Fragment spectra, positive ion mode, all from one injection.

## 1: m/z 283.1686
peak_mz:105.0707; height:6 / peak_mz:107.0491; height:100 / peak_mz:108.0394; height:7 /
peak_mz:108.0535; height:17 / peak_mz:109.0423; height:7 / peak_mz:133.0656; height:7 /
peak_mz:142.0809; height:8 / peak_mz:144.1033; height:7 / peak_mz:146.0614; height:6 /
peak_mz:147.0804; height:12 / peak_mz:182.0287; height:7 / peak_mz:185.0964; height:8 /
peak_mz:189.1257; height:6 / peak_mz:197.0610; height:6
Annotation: Composition C19H23O2+; not identified further. Retention 4.4 min.
Candidates for C19H24O3 [M+H-H2O]+, with the chance of each: Centrolobol, Oc1ccc(CCCCC(O)CCc2ccc(O)cc2)cc1, p=0.10 | something else, p=0.90
Peak assignments: 105.0707: C8H9+ | 107.0491: C7H7O+ | 133.0656: C9H9O+ | 147.0804: C10H11O+ | 185.0964: C13H13O+ (C6H10O lost) | 197.0610: C13H9O2+ (C6H14 lost)

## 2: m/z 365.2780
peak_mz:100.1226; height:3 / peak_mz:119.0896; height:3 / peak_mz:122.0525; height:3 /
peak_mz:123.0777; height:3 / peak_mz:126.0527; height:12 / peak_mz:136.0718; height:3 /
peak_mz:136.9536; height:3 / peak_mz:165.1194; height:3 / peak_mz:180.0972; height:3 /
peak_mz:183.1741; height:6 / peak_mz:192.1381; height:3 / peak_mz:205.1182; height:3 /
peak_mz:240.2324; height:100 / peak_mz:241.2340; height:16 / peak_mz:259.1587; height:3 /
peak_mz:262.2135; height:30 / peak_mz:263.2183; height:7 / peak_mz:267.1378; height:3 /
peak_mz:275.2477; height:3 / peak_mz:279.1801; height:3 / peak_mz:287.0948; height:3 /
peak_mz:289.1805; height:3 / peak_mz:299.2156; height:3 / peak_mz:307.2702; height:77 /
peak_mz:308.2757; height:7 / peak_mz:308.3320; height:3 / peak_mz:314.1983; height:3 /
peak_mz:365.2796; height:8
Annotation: [M+Na]+ of C19H38N2O3: Lauramidopropyl betaine, CCCCCCCCCCCC(=O)NCCC[N+](C)(C)CC(=O)[O-], or an isomer much like it. Likely class: Carboxylic acids and derivatives. Retention 4.7 min.
Candidates for C19H38N2O3 [M+Na]+, with the chance of each: Lauramidopropyl betaine, CCCCCCCCCCCC(=O)NCCC[N+](C)(C)CC(=O)[O-], p=0.95 | something else, p=0.05
Peak assignments: 126.0527: C4H9NNaO2+ | 183.1741: C12H23O+ | 240.2324: C15H30NO+ | 262.2135: C15H29NNaO+ | 307.2702: C17H36N2NaO+ (C2H2O2 lost) | 365.2796: C19H38N2NaO3+ precursor

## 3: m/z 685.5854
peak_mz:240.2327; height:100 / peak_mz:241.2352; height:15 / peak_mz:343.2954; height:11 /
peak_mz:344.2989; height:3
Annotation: Composition C38H77N4O6+; not identified further. Retention 4.7 min.
Candidates for C19H38N2O3 [2M+H]+, with the chance of each: Lauramidopropyl betaine, CCCCCCCCCCCC(=O)NCCC[N+](C)(C)CC(=O)[O-], p=0.30 | something else, p=0.70
Peak assignments: 240.2327: C15H30NO+ | 343.2954: C19H39N2O3+

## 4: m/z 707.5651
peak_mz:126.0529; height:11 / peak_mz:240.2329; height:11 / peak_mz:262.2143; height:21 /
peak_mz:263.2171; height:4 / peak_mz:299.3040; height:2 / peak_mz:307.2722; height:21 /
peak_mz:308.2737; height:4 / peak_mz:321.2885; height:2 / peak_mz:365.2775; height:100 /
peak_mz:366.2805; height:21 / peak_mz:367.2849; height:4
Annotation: Composition C38H76N4NaO6+; not identified further. Retention 4.8 min.
Peak assignments: 126.0529: C4H9NNaO2+ | 240.2329: C15H30NO+

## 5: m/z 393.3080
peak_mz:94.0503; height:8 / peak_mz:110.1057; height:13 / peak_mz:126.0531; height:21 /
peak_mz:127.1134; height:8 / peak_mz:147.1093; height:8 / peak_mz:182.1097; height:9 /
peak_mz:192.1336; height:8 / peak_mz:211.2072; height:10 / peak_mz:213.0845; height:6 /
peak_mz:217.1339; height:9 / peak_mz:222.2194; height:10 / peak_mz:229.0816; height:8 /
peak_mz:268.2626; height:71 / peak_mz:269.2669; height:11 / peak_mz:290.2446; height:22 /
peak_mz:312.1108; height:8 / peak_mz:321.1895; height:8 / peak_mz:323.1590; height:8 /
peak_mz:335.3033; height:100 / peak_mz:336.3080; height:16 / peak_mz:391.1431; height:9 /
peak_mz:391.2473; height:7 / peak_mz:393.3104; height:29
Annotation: Composition C21H42N2NaO3+; not identified further. This ion alone may not settle the call. Retention 5.4 min.
Peak assignments: 94.0503: C2H8NO3+ | 126.0531: C4H9NNaO2+ | 222.2194: C13H29NNa+ | 268.2626: C17H34NO+ | 290.2446: C17H33NNaO+ | 335.3033: C19H40N2NaO+ (C2H2O2 lost) | 393.3104: C21H42N2NaO3+ precursor

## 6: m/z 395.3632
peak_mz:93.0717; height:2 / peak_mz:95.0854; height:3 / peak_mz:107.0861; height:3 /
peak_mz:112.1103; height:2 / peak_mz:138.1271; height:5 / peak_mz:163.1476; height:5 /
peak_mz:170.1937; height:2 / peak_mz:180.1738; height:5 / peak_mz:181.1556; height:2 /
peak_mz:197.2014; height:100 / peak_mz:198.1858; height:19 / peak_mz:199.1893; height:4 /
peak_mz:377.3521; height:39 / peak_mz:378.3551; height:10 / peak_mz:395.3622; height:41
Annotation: Tentative composition C24H47N2O2+. Retention 5.6 min.
Peak assignments: 138.1271: C9H16N+ | 163.1476: C12H19+ | 180.1738: C12H22N+ | 197.2014: C12H25N2+ | 198.1858: C12H24NO+ | 377.3521: C24H45N2O+ (H2O lost) | 395.3622: C24H47N2O2+ precursor

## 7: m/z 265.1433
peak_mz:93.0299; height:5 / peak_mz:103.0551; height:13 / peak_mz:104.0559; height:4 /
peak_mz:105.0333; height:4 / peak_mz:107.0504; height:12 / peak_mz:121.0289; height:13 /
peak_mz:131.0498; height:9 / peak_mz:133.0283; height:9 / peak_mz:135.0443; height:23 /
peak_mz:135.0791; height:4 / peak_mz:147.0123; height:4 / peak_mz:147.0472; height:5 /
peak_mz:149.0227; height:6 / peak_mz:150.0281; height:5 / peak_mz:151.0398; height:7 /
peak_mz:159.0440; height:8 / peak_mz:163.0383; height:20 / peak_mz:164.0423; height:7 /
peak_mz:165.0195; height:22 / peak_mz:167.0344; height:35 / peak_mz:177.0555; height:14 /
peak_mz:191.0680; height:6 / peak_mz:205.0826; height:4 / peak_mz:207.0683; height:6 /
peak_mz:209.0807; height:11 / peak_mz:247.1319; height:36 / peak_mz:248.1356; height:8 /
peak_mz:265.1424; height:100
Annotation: Composition C15H21O4+; not identified further. Likely class: Organooxygen compounds. Retention 5.9 min.
Peak assignments: 103.0551: C8H7+ | 105.0333: C7H5O+ | 121.0289: C7H5O2+ | 131.0498: C9H7O+ | 133.0283: C8H5O2+ | 135.0443: C8H7O2+ | 149.0227: C8H5O3+ | 151.0398: C8H7O3+ | 163.0383: C9H7O3+ | 167.0344: C8H7O4+ (C7H14 lost) | 177.0555: C10H9O3+ (C5H12O lost) | 209.0807: C11H13O4+ (C4H8 lost) | 247.1319: C15H19O3+ (H2O lost) | 265.1424: C15H21O4+ precursor

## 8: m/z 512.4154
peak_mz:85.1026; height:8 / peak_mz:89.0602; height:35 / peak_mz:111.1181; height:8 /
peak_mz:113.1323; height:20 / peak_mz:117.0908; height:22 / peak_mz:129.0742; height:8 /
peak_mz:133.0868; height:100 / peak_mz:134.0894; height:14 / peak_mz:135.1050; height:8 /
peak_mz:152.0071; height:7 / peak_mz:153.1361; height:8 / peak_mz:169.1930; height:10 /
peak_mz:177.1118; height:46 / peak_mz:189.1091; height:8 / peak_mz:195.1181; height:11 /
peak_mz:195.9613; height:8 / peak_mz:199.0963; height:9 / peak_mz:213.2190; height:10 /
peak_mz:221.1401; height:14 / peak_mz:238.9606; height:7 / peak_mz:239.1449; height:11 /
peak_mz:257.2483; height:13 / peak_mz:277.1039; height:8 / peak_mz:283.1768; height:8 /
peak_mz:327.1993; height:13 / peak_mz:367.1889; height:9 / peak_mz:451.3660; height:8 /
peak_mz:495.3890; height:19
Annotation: C26H58NO8+; most likely C26H54O8 as [M+NH4]+. No structure assigned. Retention 6.6 min.
Candidates for C26H54O8 [M+NH4]+, with the chance of each: Dodecylheptaglycol, CCCCCCCCCCCCOCCOCCOCCOCCOCCOCCOCCO, p=0.42 | something else, p=0.58
Peak assignments: 89.0602: C4H9O2+ | 113.1323: C8H17+ | 117.0908: C6H13O2+ | 177.1118: C8H17O4+ | 195.1181: C15H15+ | 199.0963: C10H15O4+ | 221.1401: C13H19NO2+• | 257.2483: C16H33O2+ | 283.1768: C12H27O7+ | 327.1993: C14H31O8+ | 451.3660: C24H51O7+ (C2H7NO lost) | 495.3890: C26H55O8+ (NH3 lost)

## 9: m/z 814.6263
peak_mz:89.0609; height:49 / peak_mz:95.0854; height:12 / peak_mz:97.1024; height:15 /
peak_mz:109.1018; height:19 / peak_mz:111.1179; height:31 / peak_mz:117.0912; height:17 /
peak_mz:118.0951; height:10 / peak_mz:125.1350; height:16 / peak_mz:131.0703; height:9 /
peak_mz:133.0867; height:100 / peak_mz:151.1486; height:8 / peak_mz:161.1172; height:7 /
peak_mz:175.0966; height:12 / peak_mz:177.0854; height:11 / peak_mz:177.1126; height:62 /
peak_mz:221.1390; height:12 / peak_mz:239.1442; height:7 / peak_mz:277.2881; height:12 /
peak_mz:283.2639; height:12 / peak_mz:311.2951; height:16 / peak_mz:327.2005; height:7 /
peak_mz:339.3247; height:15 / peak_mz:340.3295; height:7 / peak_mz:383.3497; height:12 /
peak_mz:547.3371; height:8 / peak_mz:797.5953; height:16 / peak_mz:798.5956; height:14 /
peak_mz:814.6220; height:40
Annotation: C42H88NO13+; most likely C42H84O13 as [M+NH4]+. No structure assigned. Retention 7.8 min.
Candidates for C42H84O13 [M+NH4]+, with the chance of each: CCCCCCCCC=CCCCCCCCCOCCOCCOCCOCCOCCOCCOCCOCCOCCOCCOCCOCCO (in silico), p=0.10 | something else, p=0.90
Peak assignments: 95.0854: C7H11+ | 109.1018: C8H13+ | 111.1179: C8H15+ | 117.0912: C6H13O2+ | 131.0703: C6H11O3+ | 151.1486: C11H19+ | 161.1172: C8H17O3+ | 175.0966: C8H15O4+ | 177.1126: C8H17O4+ | 221.1390: C10H21O5+ | 239.1442: C17H19O+ | 277.2881: C20H37+ | 311.2951: C20H39O2+ | 327.2005: C14H31O8+ | 339.3247: C22H43O2+ | 383.3497: C24H47O3+ | 797.5953: C42H85O13+ (NH3 lost) | 798.5956: C41H84NO13+ (CH4 lost) | 814.6220: C42H88NO13+ precursor

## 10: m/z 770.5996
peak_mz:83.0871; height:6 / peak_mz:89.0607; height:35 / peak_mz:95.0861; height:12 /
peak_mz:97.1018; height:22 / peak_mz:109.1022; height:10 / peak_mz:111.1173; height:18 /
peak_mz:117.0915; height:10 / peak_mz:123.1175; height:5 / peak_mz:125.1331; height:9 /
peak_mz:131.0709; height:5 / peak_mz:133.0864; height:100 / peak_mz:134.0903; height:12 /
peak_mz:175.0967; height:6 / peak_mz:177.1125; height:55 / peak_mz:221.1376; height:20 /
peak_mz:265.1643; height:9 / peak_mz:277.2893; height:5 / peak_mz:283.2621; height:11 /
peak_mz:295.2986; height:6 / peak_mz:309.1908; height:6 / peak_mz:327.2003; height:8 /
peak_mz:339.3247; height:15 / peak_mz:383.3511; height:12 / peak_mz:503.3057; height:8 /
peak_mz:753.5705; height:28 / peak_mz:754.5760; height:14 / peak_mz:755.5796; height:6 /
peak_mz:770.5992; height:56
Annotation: C40H84NO12+; most likely C40H80O12 as [M+NH4]+. No structure assigned. Retention 7.9 min.
Candidates for C40H80O12 [M+NH4]+, with the chance of each: CCCCCCCCC=CCCCCCCCCOCCOCCOCCOCCOCCOCCOCCOCCOCCOCCOCCO (in silico), p=0.20 | something else, p=0.80
Peak assignments: 89.0607: C4H9O2+ | 95.0861: C7H11+ | 97.1018: C7H13+ | 109.1022: C8H13+ | 111.1173: C8H15+ | 117.0915: C6H13O2+ | 123.1175: C9H15+ | 125.1331: C9H17+ | 131.0709: C6H11O3+ | 175.0967: C8H15O4+ | 177.1125: C8H17O4+ | 221.1376: C10H21O5+ | 265.1643: C12H25O6+ | 277.2893: C20H37+ | 295.2986: C20H39O+ | 309.1908: C14H29O7+ | 327.2003: C14H31O8+ | 339.3247: C22H43O2+ | 383.3511: C24H47O3+ | 503.3057: C22H47O12+ | 753.5705: C40H81O12+ (NH3 lost) | 770.5992: C40H84NO12+ precursor

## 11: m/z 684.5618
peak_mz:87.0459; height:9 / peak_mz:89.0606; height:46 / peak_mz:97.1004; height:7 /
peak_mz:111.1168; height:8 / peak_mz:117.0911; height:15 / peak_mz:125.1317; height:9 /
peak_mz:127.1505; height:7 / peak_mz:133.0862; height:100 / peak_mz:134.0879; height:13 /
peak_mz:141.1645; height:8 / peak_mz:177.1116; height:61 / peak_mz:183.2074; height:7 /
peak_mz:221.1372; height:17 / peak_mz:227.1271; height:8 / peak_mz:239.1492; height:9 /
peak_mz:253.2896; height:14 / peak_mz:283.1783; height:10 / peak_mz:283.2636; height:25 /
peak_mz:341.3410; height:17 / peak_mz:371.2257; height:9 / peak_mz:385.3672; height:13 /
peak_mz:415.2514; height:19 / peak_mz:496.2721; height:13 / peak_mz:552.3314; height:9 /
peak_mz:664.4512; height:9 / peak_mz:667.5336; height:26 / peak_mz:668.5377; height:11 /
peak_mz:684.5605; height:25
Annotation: C36H78NO10+; most likely C36H74O10 as [M+NH4]+. No structure assigned. Retention 8.4 min.
Candidates for C36H74O10 [M+NH4]+, with the chance of each: CCCCCCCCCCCCCCCCCCOCCOCCOCCOCCOCCOCCOCCOCCOCCO, p=0.50 | something else, p=0.50
Peak assignments: 97.1004: C7H13+ | 111.1168: C8H15+ | 117.0911: C6H13O2+ | 125.1317: C9H17+ | 141.1645: C10H21+ | 227.1271: C12H19O4+ | 239.1492: C10H23O6+ | 253.2896: C18H37+ | 283.1783: C15H25NO4+• | 341.3410: C22H45O2+ | 371.2257: C16H35O9+ | 415.2514: C18H39O10+ | 667.5336: C36H75O10+ (NH3 lost) | 684.5605: C36H78NO10+ precursor

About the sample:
Organism: Homo sapiens
Instrument: maXis
Study design: Skin swab metabolomics from transplant recipients on immunosuppressant therapy. Swabs were taken from face, hand and axilla at two visits (clinic ). The design supports comparing body sites within the same subjects.
Preparation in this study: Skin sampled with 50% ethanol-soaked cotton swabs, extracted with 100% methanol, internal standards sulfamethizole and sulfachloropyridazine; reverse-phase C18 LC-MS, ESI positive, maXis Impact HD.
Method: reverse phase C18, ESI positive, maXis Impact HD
Time: clinic visit
Material: hand skin swab
Extract: methanol 100%
Treatment: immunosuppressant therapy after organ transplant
Clinical group: transplant recipients, chronic illness
Side: Left
Dataset: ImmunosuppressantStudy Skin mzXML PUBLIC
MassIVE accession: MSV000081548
